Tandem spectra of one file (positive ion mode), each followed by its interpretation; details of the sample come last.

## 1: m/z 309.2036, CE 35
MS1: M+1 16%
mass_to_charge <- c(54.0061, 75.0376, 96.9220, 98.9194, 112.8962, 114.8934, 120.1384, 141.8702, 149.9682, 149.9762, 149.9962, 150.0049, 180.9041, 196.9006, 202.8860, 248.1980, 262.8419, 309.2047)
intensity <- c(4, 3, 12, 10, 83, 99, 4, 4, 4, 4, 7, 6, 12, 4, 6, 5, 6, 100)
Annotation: No annotation. RT = 38 s

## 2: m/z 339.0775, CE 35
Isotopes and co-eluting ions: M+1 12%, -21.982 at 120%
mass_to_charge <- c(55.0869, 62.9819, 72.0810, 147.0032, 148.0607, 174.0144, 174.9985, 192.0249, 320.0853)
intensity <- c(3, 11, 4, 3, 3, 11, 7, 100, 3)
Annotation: Unassigned. RT = 44 s

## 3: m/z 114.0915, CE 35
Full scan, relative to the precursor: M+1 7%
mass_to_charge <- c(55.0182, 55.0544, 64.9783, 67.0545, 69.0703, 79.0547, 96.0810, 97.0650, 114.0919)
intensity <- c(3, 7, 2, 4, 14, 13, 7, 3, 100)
ion <- c("C3H3O+", "C4H7+", NA, "C5H7+", "C5H9+", "C6H7+", "C6H10N+", "C6H9O+", "precursor")
Annotation: Composition C6H12NO+; not identified further. Confidence 1.00. RT = 33 s

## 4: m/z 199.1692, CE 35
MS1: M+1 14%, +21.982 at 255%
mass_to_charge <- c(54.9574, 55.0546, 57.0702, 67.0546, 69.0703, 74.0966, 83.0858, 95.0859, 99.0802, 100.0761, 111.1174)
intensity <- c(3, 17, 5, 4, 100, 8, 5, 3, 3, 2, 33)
ion <- c(NA, "C4H7+", "C4H9+", NA, "C5H9+", NA, "C6H11+", NA, NA, NA, "C8H15+")
Annotation: Composition C12H23O2+; not identified further. Confidence 1.00. RT = 34 s

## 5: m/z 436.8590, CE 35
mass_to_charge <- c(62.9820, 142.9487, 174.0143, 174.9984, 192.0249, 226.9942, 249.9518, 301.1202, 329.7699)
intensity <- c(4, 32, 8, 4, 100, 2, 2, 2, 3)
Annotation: Unassigned. RT = 41 s

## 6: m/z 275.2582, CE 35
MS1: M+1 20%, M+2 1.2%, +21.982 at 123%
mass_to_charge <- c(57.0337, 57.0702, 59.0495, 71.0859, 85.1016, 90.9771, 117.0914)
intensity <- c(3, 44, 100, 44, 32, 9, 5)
ion <- c(NA, "C4H9+", "C3H7O+", "C5H11+", "C6H13+", NA, "C6H13O2+")
Annotation: Ion C16H35O3+, likely [M+H]+ of C16H34O3; structure open. Confidence 0.98. RT = 35 s.
Candidates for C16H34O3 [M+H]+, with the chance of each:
  1-(1-decoxypropan-2-yloxy)propan-2-ol, CCCCCCCCCCOCC(C)OCC(C)O (0.11)
  CC(C)CCCC(C)CCOCC(C)OCC(C)O (in silico) (0.08)
  other (0.81)

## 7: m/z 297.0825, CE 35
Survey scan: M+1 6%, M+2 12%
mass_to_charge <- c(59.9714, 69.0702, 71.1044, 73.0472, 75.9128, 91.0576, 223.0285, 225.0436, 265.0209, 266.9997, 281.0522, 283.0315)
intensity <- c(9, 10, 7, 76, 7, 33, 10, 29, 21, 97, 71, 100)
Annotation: Unassigned. RT = 32 s

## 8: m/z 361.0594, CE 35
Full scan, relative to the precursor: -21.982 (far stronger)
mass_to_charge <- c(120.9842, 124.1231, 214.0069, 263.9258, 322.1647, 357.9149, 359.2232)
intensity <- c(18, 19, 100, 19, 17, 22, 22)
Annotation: No confident match or formula. RT = 44 s

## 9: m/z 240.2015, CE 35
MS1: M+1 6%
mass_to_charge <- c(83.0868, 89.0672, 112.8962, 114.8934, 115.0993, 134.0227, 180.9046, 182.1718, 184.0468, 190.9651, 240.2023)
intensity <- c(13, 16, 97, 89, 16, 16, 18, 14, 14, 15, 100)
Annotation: Not annotated. RT = 37 s

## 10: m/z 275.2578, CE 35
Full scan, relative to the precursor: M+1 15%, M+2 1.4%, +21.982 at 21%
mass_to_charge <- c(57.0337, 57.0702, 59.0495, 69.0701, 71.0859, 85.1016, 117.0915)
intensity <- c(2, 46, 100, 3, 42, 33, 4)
ion <- c(NA, "C4H9+", "C3H7O+", NA, "C5H11+", "C6H13+", NA)
Annotation: Ion C16H35O3+, likely [M+H]+ of C16H34O3; structure open. Confidence 0.99. RT = 43 s.
Candidates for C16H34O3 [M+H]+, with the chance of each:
  1-(1-decoxypropan-2-yloxy)propan-2-ol, CCCCCCCCCCOCC(C)OCC(C)O (0.11)
  CC(C)CCCC(C)CCOCC(C)OCC(C)O (in silico) (0.08)
  other (0.81)

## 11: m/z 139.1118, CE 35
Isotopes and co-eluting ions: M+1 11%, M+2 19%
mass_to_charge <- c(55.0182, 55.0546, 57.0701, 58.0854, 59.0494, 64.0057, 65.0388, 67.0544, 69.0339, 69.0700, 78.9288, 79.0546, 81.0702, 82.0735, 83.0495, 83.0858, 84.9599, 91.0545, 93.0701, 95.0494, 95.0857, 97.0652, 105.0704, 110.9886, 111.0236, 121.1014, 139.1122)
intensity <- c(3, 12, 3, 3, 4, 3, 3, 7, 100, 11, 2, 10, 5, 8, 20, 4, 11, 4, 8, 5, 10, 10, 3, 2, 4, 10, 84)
ion <- c(NA, "C4H7+", NA, NA, NA, NA, NA, NA, "C4H5O+", NA, NA, "C6H7+", "C6H9+", NA, "C5H7O+", NA, NA, "C7H7+", "C7H9+", NA, "C7H11+", "C6H9O+", "C8H9+", NA, NA, "C9H13+", "precursor")
Annotation: Tentative: Isophorone (C9H14O, [M+H]+), CC1=CC(=O)CC(C)(C)C1, or a close isomer. Belongs to Organic oxygen compounds > Organooxygen compounds. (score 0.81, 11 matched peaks). RT = 45 s

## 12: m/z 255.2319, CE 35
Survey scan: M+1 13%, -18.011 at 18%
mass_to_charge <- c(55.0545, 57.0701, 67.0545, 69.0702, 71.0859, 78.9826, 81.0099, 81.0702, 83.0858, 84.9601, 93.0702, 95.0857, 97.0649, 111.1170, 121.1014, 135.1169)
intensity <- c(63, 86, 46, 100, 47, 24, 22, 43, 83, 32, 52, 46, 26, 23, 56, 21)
ion <- c("C4H7+", "C4H9+", "C5H7+", "C5H9+", "C5H11+", NA, NA, "C6H9+", "C6H11+", NA, "C7H9+", "C7H11+", "C6H9O+", "C8H15+", "C9H13+", "C10H15+")
Annotation: Composition C16H31O2+; not identified further. Likely class: Fatty Acyls. Confidence 1.00. RT = 32 s

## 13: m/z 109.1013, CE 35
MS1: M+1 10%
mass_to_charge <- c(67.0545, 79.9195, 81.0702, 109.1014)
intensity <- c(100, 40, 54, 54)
ion <- c("C5H7+", NA, "C6H9+", "precursor")
Annotation: Composition C8H13+; not identified further. Possibly formed in the source. Confidence 0.95. RT = 32 s

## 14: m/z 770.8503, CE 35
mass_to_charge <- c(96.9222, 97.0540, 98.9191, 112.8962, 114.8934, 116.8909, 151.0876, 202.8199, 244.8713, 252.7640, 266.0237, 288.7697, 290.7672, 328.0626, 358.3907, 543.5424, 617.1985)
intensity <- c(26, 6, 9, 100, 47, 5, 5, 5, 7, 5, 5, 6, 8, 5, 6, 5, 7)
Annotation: Unknown. RT = 39 s

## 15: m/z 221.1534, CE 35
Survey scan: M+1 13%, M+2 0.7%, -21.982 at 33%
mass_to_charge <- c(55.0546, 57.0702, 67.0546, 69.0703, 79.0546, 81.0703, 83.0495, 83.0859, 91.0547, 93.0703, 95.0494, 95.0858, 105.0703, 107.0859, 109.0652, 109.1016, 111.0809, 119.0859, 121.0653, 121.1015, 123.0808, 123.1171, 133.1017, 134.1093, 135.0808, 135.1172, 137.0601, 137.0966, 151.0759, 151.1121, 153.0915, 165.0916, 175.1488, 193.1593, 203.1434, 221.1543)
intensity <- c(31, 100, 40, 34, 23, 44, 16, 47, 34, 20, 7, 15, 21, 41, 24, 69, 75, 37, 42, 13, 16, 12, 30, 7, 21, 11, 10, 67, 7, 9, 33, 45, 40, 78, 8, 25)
ion <- c("C4H7+", "C4H9+", "C5H7+", "C5H9+", "C6H7+", "C6H9+", "C5H7O+", "C6H11+", "C7H7+", "C7H9+", "C6H7O+", "C7H11+", "C8H9+", "C8H11+", "C7H9O+", "C8H13+", "C7H11O+", "C9H11+", "C8H9O+", "C9H13+", "C8H11O+", "C9H15+", "C10H13+", NA, "C9H11O+", "C10H15+", "C8H9O2+", "C9H13O+", "C9H11O2+", "C10H15O+", "C9H13O2+", "C10H13O2+", "C13H19+", "C13H21O+", "C14H19O+", "precursor")
Annotation: Composition C14H21O2+; not identified further. Confidence 1.00. RT = 43 s

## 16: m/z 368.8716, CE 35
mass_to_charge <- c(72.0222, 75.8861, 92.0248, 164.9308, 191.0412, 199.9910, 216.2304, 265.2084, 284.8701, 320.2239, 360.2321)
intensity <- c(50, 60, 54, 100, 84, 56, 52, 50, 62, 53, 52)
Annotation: Unassigned. RT = 41 s

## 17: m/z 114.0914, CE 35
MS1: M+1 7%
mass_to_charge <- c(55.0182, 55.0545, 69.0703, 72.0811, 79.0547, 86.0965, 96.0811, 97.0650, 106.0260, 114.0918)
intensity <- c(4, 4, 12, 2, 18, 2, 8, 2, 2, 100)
ion <- c("C3H3O+", "C4H7+", "C5H9+", "C4H10N+", "C6H7+", "C5H12N+", "C6H10N+", "C6H9O+", NA, "precursor")
Annotation: Composition C6H12NO+; not identified further. Confidence 1.00. RT = 45 s

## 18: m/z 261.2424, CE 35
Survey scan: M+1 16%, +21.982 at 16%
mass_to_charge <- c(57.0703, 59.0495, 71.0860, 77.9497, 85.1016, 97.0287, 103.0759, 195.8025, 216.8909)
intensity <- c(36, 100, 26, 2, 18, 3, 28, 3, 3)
ion <- c("C4H9+", "C3H7O+", "C5H11+", NA, "C6H13+", NA, "C5H11O2+", NA, NA)
Annotation: Ion C15H33O3+, likely [M+H]+ of C15H32O3; structure open. Likely class: Organooxygen compounds. Confidence 0.97. RT = 34 s.
Candidates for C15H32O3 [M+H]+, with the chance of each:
  1-[2-(2-methoxyethoxy)ethoxy]decane, CCCCCCCCCCOCCOCCOC (0.45)
  other (0.55)

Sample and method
Organism: Vibrio cholerae
Instrument: Thermo Fusion Orbitrap
This injection: method: rp pos; material: bacterial cells; strain: N16961 background; sample source: Bacterial origin; factor: mutanat
Title: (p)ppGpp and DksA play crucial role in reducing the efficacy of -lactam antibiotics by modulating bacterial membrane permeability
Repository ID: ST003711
